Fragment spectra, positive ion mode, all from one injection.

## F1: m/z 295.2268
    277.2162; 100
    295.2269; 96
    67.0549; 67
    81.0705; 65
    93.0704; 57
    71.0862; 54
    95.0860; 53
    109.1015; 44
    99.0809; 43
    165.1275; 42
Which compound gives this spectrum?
Composition C18H31O3+; not identified further. (p = 1.00). tR 7.6 min.
Peak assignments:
67.0549 = C5H7+
71.0862 = C5H11+
81.0705 = C6H9+
93.0704 = C7H9+
95.0860 = C7H11+
99.0809 = C6H11O+
109.1015 = C8H13+
165.1275 = C11H17O+
277.2162 = C18H29O2+ (H2O lost)
295.2269 = C18H31O3+ precursor

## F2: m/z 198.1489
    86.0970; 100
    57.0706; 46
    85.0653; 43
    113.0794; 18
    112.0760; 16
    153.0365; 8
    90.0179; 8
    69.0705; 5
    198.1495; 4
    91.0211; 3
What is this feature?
Composition C11H20NO2+; not identified further. Likely class: Carboxylic acids and derivatives. (p = 1.00). tR 7.6 min.
Peak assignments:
57.0706 = C4H9+
69.0705 = C5H9+
85.0653 = C5H9O+
86.0970 = C5H12N+
112.0760 = C6H10NO+ (C5H10O lost)
198.1495 = C11H20NO2+ precursor

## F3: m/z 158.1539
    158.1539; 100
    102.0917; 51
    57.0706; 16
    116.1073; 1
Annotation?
C9H20NO+; most likely C9H19NO as [M+H]+. No structure assigned. (p = 0.98). tR 7.5 min.
Peak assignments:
57.0706 = C4H9+
102.0917 = C5H12NO+ (C4H8 lost)
158.1539 = C9H20NO+ precursor

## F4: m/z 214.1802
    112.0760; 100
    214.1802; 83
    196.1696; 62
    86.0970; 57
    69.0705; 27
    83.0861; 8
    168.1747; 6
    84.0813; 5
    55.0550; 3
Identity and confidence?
Composition C12H24NO2+; not identified further. (p = 1.00). tR 7.6 min.
Peak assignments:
69.0705 = C5H9+
83.0861 = C6H11+
84.0813 = C5H10N+
86.0970 = C5H12N+
112.0760 = C6H10NO+
168.1747 = C11H22N+ (CH2O2 lost)
196.1696 = C12H22NO+ (H2O lost)
214.1802 = C12H24NO2+ precursor

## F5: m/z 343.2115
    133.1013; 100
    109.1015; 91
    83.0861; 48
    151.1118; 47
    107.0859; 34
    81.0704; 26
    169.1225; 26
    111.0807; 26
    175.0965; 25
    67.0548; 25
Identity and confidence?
Composition C18H31O6+; not identified further. (p = 0.99). tR 7.5 min.
Peak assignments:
67.0548 = C5H7+
81.0704 = C6H9+
83.0861 = C6H11+
107.0859 = C8H11+
109.1015 = C8H13+
111.0807 = C7H11O+
133.1013 = C10H13+
151.1118 = C10H15O+
169.1225 = C10H17O2+
175.0965 = C8H15O4+

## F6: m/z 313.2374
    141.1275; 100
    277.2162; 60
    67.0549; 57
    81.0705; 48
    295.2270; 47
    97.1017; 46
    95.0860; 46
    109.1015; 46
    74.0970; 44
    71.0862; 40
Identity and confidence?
Composition C18H33O4+; not identified further. (p = 1.00). tR 7.7 min.
Peak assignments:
67.0549 = C5H7+
71.0862 = C5H11+
81.0705 = C6H9+
95.0860 = C7H11+
97.1017 = C7H13+
109.1015 = C8H13+
141.1275 = C9H17O+
277.2162 = C18H29O2+ (2 H2O lost)
295.2270 = C18H31O3+ (H2O lost)
Structure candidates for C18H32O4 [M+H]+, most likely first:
CCCCCC(=O)CCCC(=O)CCCCCCCC(=O)O (in silico), p=8%
none of these, p=92%

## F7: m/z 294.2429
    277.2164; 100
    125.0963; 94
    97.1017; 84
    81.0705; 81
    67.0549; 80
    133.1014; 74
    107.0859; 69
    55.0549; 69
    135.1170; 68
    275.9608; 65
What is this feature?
Composition C18H32NO2+; not identified further. (p = 0.98). tR 7.7 min.
Peak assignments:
55.0549 = C4H7+
67.0549 = C5H7+
81.0705 = C6H9+
97.1017 = C7H13+
107.0859 = C8H11+
125.0963 = C8H13O+
133.1014 = C10H13+
135.1170 = C10H15+
277.2164 = C18H29O2+ (NH3 lost)

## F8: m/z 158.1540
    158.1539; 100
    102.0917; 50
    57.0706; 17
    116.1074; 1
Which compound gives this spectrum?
C9H20NO+; most likely C9H19NO as [M+H]+. No structure assigned. (p = 0.98). tR 7.6 min.
Peak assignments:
57.0706 = C4H9+
102.0917 = C5H12NO+ (C4H8 lost)
158.1539 = C9H20NO+ precursor

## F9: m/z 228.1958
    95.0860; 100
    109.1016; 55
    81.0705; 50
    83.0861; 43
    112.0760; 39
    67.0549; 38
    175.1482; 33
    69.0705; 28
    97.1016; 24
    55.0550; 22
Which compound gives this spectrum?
Composition C13H26NO2+; not identified further. Likely class: Fatty Acyls. (p = 1.00). tR 7.5 min.
Peak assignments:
55.0550 = C4H7+
67.0549 = C5H7+
69.0705 = C5H9+
81.0705 = C6H9+
83.0861 = C6H11+
95.0860 = C7H11+
97.1016 = C7H13+
109.1016 = C8H13+
112.0760 = C6H10NO+
175.1482 = C13H19+ (2 H2O + NH3 lost)

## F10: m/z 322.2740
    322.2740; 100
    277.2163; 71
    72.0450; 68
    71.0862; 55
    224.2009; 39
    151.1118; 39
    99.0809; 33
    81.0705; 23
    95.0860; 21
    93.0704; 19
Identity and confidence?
Composition C20H36NO2+; not identified further. (p = 1.00). tR 7.5 min.
Peak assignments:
71.0862 = C5H11+
72.0450 = C3H6NO+
81.0705 = C6H9+
93.0704 = C7H9+
95.0860 = C7H11+
99.0809 = C6H11O+
151.1118 = C10H15O+
224.2009 = C14H26NO+ (C6H10O lost)
277.2163 = C18H29O2+ (C2H7N lost)
322.2740 = C20H36NO2+ precursor

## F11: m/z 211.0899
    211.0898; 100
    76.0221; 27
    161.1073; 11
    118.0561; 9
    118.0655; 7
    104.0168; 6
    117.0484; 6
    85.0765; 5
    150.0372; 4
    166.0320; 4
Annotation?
Composition C10H15N2OS+; not identified further. (p = 0.91). tR 7.5 min.
Peak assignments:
76.0221 = C2H6NS+
85.0765 = C4H9N2+
104.0168 = C3H6NOS+
117.0484 = C4H9N2S+ (C6H6O lost)
118.0655 = C8H8N+ (C2H7NOS lost)
150.0372 = C8H8NS+ (C2H7NO lost)
161.1073 = C10H13N2+ (H2OS lost)
166.0320 = C8H8NOS+ (C2H7N lost)
211.0898 = C10H15N2OS+ precursor

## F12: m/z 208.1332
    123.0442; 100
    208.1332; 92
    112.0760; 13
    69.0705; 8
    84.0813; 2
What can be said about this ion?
Composition C12H18NO2+; not identified further. Likely class: Piperidines. (p = 0.99). tR 7.5 min.
Peak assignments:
69.0705 = C5H9+
112.0760 = C6H10NO+ (C6H8O lost)
123.0442 = C7H7O2+ (C5H11N lost)
208.1332 = C12H18NO2+ precursor

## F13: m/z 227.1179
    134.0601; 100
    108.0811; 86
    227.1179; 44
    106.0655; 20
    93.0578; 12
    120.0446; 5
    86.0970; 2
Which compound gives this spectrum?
Composition C14H15N2O+; not identified further. Likely class: Benzene and substituted derivatives. (p = 1.00). tR 7.6 min.
Peak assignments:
93.0578 = C6H7N+•
106.0655 = C7H8N+
108.0811 = C7H10N+
120.0446 = C7H6NO+
134.0601 = C8H8NO+ (C6H7N lost)
227.1179 = C14H15N2O+ precursor

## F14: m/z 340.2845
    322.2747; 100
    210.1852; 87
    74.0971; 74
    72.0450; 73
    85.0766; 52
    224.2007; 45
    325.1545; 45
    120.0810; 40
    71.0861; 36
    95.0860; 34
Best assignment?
Composition C20H38NO3+; not identified further. (p = 1.00). tR 7.5 min.
Peak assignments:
71.0861 = C5H11+
72.0450 = C3H6NO+
74.0971 = C4H12N+
95.0860 = C7H11+
120.0810 = C8H10N+
210.1852 = C13H24NO+
224.2007 = C14H26NO+
322.2747 = C20H36NO2+ (H2O lost)

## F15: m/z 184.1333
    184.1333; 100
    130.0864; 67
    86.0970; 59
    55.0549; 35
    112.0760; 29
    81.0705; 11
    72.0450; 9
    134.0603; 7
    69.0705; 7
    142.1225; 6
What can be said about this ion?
Composition C10H18NO2+; not identified further. (p = 1.00). tR 7.5 min.
Peak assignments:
55.0549 = C4H7+
69.0705 = C5H9+
72.0450 = C3H6NO+
81.0705 = C6H9+
86.0970 = C5H12N+ (C5H6O2 lost)
112.0760 = C6H10NO+ (C4H8O lost)
130.0864 = C6H12NO2+ (C4H6 lost)
142.1225 = C8H16NO+ (C2H2O lost)
184.1333 = C10H18NO2+ precursor

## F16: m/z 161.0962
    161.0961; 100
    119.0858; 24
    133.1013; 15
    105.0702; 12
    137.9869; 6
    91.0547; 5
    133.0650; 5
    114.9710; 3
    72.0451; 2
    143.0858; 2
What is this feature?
Composition C11H13O+; not identified further. (p = 1.00). tR 7.4 min.
Peak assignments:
91.0547 = C7H7+ (C4H6O lost)
105.0702 = C8H9+ (C3H4O lost)
119.0858 = C9H11+ (C2H2O lost)
133.0650 = C9H9O+ (C2H4 lost)
133.1013 = C10H13+ (CO lost)
143.0858 = C11H11+ (H2O lost)
161.0961 = C11H13O+ precursor

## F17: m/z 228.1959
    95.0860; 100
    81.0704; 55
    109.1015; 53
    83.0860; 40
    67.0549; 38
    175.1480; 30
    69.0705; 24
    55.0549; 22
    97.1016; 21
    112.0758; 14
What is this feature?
Composition C13H26NO2+; not identified further. Likely class: Fatty Acyls. (p = 1.00). tR 7.4 min.
Peak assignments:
55.0549 = C4H7+
67.0549 = C5H7+
69.0705 = C5H9+
81.0704 = C6H9+
83.0860 = C6H11+
95.0860 = C7H11+
97.1016 = C7H13+
109.1015 = C8H13+
112.0758 = C6H10NO+
175.1480 = C13H19+ (2 H2O + NH3 lost)

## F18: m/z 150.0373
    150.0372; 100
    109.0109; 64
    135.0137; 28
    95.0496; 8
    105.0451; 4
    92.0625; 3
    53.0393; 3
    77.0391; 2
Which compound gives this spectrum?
Composition C8H8NS+; not identified further. (p = 1.00). tR 7.6 min.
Peak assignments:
53.0393 = C4H5+ (C4H3NS lost)
109.0109 = C6H5S+ (C2H3N lost)
135.0137 = C7H5NS+•
150.0372 = C8H8NS+ precursor

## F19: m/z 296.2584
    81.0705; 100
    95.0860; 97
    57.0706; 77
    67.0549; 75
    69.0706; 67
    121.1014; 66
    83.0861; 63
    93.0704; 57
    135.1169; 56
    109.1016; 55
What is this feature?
Composition C18H34NO2+; not identified further. (p = 1.00). tR 7.6 min.
Peak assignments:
57.0706 = C4H9+
67.0549 = C5H7+
69.0706 = C5H9+
81.0705 = C6H9+
83.0861 = C6H11+
93.0704 = C7H9+
95.0860 = C7H11+
109.1016 = C8H13+
121.1014 = C9H13+
135.1169 = C10H15+

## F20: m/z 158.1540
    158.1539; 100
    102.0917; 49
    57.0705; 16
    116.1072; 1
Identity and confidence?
C9H20NO+; most likely C9H19NO as [M+H]+. No structure assigned. (p = 0.98). tR 7.4 min.
Peak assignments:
57.0705 = C4H9+
102.0917 = C5H12NO+ (C4H8 lost)
158.1539 = C9H20NO+ precursor

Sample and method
Acquired on: Q Exactive HF
Preparation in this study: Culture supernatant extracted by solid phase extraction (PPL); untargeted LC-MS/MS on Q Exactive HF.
Study design: Exo-metabolomics of culture supernatant from iron oxidizing bacteria, compared with medium blanks. Supernatants were solid phase extracted and analysed by untargeted LC-MS/MS.
Sample metadata: extract: solid phase extraction (PPL); material: culture supernatant
Data set: Iron Oxidizing Bacteria Exo-Metabolomics
